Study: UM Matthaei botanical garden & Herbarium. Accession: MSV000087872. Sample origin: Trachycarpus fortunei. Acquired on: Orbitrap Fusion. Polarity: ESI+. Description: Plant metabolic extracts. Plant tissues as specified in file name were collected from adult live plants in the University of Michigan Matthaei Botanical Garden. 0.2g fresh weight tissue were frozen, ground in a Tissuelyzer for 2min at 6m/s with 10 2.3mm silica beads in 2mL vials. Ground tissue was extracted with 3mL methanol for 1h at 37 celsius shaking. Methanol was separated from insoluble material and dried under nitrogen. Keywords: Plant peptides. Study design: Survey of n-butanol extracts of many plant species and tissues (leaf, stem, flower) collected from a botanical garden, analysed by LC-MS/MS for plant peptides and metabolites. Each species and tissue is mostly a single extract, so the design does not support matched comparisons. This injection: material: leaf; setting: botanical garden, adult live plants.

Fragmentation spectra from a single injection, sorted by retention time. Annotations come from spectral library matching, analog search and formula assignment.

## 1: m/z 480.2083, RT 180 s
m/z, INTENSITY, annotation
57.034, 4.9, 
69.034, 25.5, C4H5O+
71.050, 39.4, C4H7O+
75.045, 6.3, C3H7O2+
83.050, 4.3, C5H7O+
85.029, 100.0, C4H5O2+
111.044, 6.5, C6H7O2+
127.039, 4.4, C6H7O3+
129.055, 79.0, C6H9O3+
137.059, 17.0, C8H9O2+
145.050, 6.1, C6H9O4+
147.065, 26.0, C6H11O4+
163.039, 15.2, 
167.070, 4.8, C9H11O3+
179.070, 27.8, C10H11O3+
203.070, 5.4, C12H11O3+
221.081, 13.9, C12H13O4+
229.085, 4.2, 
247.096, 36.2, C14H15O4+
255.085, 6.1, 
265.107, 12.3, 
411.062, 4.6, 
Best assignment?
Putatively Verbasoside (C20H30O12, [M+NH4]+): CC1OC(OC2C(O)C(CO)OC(OCCc3ccc(O)c(O)c3)C2O)C(O)C(O)C1O Regioisomers cannot be ruled out by MS2. Compound class: Organooxygen compounds.

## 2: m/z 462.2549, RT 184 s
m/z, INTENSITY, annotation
89.060, 60.0, C4H9O2+
107.071, 4.0, C4H11O3+
133.086, 51.8, C6H13O3+
177.113, 25.0, C8H17O4+
195.123, 4.4, C8H19O5+
283.175, 100.0, C12H27O7+
337.233, 6.5, 
337.270, 6.0, 
337.328, 4.5, 
What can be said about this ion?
Likely formula C18H36O12 ([M+NH4]+, ion C18H40NO12+). Class: Organooxygen compounds. (p = 0.98).
Chance of each structure for C18H36O12 [M+NH4]+: OCCOCCOCCOCCOCCOCCOC1OC(CO)C(O)C(O)C1O (in silico) 0.20 | none of these 0.80

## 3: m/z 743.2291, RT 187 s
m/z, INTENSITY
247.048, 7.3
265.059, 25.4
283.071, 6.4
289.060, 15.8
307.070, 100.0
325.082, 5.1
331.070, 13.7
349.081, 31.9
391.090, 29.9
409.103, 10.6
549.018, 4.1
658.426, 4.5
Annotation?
No annotation.

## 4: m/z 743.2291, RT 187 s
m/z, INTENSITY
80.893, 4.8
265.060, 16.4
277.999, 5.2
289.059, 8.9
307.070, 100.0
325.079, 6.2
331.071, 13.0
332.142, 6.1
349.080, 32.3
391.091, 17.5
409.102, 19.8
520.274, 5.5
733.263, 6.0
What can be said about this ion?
Unassigned.

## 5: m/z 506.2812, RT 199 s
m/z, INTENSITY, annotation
89.060, 92.5, C4H9O2+
100.113, 8.8, 
133.086, 100.0, C6H13O3+
177.112, 32.0, C8H17O4+
221.139, 6.4, C10H21O5+
239.150, 5.6, C10H23O6+
283.176, 6.5, C12H27O7+
327.201, 92.8, C14H31O8+
Best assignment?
Likely formula C20H40O13 ([M+NH4]+, ion C20H44NO13+). Class: Organooxygen compounds. (p = 0.96).
Chance of each structure for C20H40O13 [M+NH4]+: OCCOCCOCCOCCOCCOCCOCCOC1OC(CO)C(O)C(O)C1O (in silico) 0.20 | none of these 0.80
